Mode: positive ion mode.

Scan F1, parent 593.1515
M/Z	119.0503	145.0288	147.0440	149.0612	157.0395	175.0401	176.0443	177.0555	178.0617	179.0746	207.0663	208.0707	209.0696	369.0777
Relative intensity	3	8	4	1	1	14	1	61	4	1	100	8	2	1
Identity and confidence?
The ion is C27H29O15+. Class: Organooxygen compounds. RT 2.3 min.
Annotated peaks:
  m/z 145.0288 C9H5O2+
  m/z 175.0401 C10H7O3+
  m/z 177.0555 C10H9O3+
  m/z 207.0663 C11H11O4+

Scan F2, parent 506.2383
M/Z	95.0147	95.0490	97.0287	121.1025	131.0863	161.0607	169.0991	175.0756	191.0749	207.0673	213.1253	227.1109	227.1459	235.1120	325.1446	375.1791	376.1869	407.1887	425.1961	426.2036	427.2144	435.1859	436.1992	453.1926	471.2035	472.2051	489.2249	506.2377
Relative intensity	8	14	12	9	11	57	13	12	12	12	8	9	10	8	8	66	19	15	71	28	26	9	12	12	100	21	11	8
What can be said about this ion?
C26H36NO9+; most likely C26H32O9 as [M+NH4]+. No structure assigned. RT 2.6 min.
Possible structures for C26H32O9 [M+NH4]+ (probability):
  Limonoate A-ring-lactone, CC1(C)OC2CC(=O)OCC23C1CC(=O)C1(C)C3CCC(C)(C(O)c2ccoc2)C12OC2C(=O)O, p=0.07
  CC1(C)OC(=O)CC(O)C2(C)C1CC(=O)C1(C)C2C(O)CC2(C)C(c3ccoc3)OC(=O)C3OC321, p=0.04
  none of these, p=0.89
Annotated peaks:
  m/z 95.0490 C6H7O+
  m/z 97.0287 C5H5O2+
  m/z 121.1025 C9H13+
  m/z 131.0863 C10H11+
  m/z 161.0607 C10H9O2+
  m/z 175.0756 C11H11O2+
  m/z 235.1120 C17H15O+
  m/z 325.1446 C20H21O4+
  m/z 407.1887 C25H27O5+ (CH9NO4 lost)
  m/z 427.2144 C25H31O6+ (CH5NO3 lost)
  m/z 436.1992 C22H30NO8+ (C4H6O lost)
  m/z 453.1926 C26H29O7+ (2 H2O + NH3 lost)
  m/z 471.2035 C26H31O8+ (H2O + NH3 lost)
  m/z 506.2377 C26H36NO9+ (precursor)

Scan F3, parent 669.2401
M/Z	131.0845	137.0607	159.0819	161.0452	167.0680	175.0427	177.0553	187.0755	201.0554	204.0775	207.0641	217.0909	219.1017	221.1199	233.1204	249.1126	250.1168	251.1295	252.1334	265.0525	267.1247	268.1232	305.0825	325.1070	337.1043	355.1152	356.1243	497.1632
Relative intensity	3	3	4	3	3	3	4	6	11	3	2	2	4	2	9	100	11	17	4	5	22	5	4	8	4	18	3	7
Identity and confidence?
C31H41O16+; most likely C31H40O16 as [M+H]+. No structure assigned. RT 2.8 min.
Possible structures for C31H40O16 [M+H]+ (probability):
  COc1cc(C2c3c(cc(OC)c(O)c3OC)CC(CO)C2COC2OC(COC(=O)CC(=O)O)C(O)C(O)C2O)cc(OC)c1O (in silico), p=0.16
  COc1cc(C2c3c(cc(OC)c(O)c3OC)CC(COC3OC(COC(=O)CC(=O)O)C(O)C(O)C3O)C2CO)cc(OC)c1O (in silico), p=0.04
  none of these, p=0.80
Annotated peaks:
  m/z 177.0553 C10H9O3+
  m/z 187.0755 C12H11O2+
  m/z 201.0554 C12H9O3+
  m/z 219.1017 C13H15O3+
  m/z 249.1126 C14H17O4+
  m/z 251.1295 C14H19O4+
  m/z 267.1247 C14H19O5+

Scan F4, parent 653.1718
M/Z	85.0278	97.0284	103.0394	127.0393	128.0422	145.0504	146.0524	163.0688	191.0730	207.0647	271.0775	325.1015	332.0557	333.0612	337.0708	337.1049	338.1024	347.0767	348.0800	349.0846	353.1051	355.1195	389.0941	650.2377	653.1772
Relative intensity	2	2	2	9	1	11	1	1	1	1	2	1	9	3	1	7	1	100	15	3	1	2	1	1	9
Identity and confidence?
The ion is C29H33O17+. RT 3.0 min.
Annotated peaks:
  m/z 127.0393 C6H7O3+
  m/z 145.0504 C6H9O4+
  m/z 347.0767 C17H15O8+
  m/z 653.1772 C29H33O17+ (precursor)

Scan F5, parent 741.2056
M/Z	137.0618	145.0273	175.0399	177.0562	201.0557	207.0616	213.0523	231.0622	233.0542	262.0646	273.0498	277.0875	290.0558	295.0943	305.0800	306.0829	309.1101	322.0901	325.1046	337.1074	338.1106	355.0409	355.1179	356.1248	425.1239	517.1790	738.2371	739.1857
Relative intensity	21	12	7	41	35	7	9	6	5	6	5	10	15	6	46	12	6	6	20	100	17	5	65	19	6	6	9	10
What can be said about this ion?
Not annotated. RT 3.2 min.

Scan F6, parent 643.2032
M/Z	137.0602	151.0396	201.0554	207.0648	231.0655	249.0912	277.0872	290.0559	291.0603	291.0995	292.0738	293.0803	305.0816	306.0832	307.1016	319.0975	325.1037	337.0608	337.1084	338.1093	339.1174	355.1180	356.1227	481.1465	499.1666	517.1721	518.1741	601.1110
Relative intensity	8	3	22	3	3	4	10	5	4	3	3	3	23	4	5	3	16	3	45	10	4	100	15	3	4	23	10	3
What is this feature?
The ion is C32H35O14+. Class: 2-arylbenzofuran flavonoids. RT 3.4 min.
Annotated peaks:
  m/z 137.0602 C8H9O2+
  m/z 201.0554 C12H9O3+
  m/z 249.0912 C17H13O2+
  m/z 277.0872 C18H13O3+
  m/z 305.0816 C19H13O4+
  m/z 337.1084 C20H17O5+
  m/z 339.1174 C27H15+
  m/z 355.1180 C20H19O6+
  m/z 517.1721 C26H29O11+

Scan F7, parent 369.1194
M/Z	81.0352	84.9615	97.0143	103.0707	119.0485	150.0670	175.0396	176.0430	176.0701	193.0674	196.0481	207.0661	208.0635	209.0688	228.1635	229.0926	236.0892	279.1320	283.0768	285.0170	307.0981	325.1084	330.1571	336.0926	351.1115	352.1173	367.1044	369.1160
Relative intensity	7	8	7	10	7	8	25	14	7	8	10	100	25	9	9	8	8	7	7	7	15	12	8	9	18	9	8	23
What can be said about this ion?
The ion is C17H21O9+. RT 3.4 min.
Annotated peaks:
  m/z 97.0143 CH5O5+
  m/z 175.0396 C10H7O3+
  m/z 207.0661 C11H11O4+
  m/z 369.1160 C17H21O9+ (precursor)

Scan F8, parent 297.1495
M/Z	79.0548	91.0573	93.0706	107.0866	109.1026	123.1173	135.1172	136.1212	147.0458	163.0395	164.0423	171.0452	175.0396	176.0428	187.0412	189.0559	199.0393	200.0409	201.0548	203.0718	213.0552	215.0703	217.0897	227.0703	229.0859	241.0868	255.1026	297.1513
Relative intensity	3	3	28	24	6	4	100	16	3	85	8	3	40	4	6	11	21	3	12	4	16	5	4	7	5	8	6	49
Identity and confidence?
The ion is C19H21O3+. Class: Prenol lipids. RT 6.2 min.
Annotated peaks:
  m/z 93.0706 C7H9+
  m/z 107.0866 C8H11+
  m/z 109.1026 C8H13+
  m/z 123.1173 C9H15+
  m/z 135.1172 C10H15+
  m/z 163.0395 C9H7O3+
  m/z 175.0396 C10H7O3+
  m/z 189.0559 C11H9O3+
  m/z 199.0393 C12H7O3+ (C7H14 lost)
  m/z 201.0548 C12H9O3+ (C7H12 lost)
  m/z 213.0552 C13H9O3+ (C6H12 lost)
  m/z 215.0703 C13H11O3+ (C6H10 lost)
  m/z 241.0868 C15H13O3+ (C4H8 lost)
  m/z 255.1026 C16H15O3+ (C3H6 lost)
  m/z 297.1513 C19H21O3+ (precursor)

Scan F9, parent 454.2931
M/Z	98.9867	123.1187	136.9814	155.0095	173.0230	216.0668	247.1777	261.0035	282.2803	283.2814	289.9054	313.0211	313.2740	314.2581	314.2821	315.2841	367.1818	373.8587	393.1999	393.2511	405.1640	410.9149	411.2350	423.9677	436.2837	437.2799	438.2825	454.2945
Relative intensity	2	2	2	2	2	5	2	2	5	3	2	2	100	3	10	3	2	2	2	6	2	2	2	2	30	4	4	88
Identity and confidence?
[M+H]+ of LPE 16:0, C21H44NO7P (rule-based lipid annotation). RT 7.2 min.
Annotated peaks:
  m/z 282.2803 C18H36NO+
  m/z 313.2740 C19H37O3+
  m/z 436.2837 C21H43NO6P+ (H2O lost)
  m/z 454.2945 C21H45NO7P+ (precursor)

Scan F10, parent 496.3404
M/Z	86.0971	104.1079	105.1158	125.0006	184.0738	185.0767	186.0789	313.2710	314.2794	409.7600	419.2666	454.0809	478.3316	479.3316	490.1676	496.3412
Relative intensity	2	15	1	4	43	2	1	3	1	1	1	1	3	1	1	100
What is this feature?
Lipid: LPC 16:0 (C24H50NO7P, [M+H]+). The spectrum gives chain length, not branching or attachment site. RT 7.3 min.
Annotated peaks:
  m/z 104.1079 C5H14NO+
  m/z 125.0006 C2H6O4P+
  m/z 184.0738 C5H15NO4P+
  m/z 478.3316 C24H49NO6P+ (H2O lost)
  m/z 496.3412 C24H51NO7P+ (precursor)

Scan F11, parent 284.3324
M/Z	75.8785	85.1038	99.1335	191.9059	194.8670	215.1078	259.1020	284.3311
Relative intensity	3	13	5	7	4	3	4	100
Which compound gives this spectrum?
Unknown. RT 8.0 min.

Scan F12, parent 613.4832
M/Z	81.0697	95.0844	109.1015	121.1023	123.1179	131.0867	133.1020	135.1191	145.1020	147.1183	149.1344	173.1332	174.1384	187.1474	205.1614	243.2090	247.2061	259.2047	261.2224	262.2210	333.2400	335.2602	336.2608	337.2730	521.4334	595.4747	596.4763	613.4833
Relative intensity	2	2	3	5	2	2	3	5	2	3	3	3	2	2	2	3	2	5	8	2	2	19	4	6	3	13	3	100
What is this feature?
C39H65O5+; most likely C39H64O5 as [M+H]+. No structure assigned. Class: Glycerolipids. RT 12.1 min.
Annotated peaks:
  m/z 81.0697 C6H9+
  m/z 109.1015 C8H13+
  m/z 121.1023 C9H13+
  m/z 123.1179 C9H15+
  m/z 131.0867 C10H11+
  m/z 133.1020 C10H13+
  m/z 145.1020 C11H13+
  m/z 147.1183 C11H15+
  m/z 173.1332 C13H17+
  m/z 247.2061 C17H27O+
  m/z 261.2224 C18H29O+
  m/z 335.2602 C21H35O3+
  m/z 595.4747 C39H63O4+ (H2O lost)
  m/z 613.4833 C39H65O5+ (precursor)

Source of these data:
Source: Citrus sinensis
Mass spectrometer: maXis 4G
Study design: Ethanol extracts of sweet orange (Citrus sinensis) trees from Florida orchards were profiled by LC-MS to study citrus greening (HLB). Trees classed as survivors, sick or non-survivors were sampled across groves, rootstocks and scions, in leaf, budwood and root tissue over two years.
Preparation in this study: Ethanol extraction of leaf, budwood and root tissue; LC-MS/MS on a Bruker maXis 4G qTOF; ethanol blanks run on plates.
Sample metadata: material: Budwood; strain: Ruby Red scion; setting: orchard grove; health: Non-Survivor; genotype: rootstock 897 (Cleo x Flying Dragon Trifoliate); extract: ethanol; disease rating: 1
Data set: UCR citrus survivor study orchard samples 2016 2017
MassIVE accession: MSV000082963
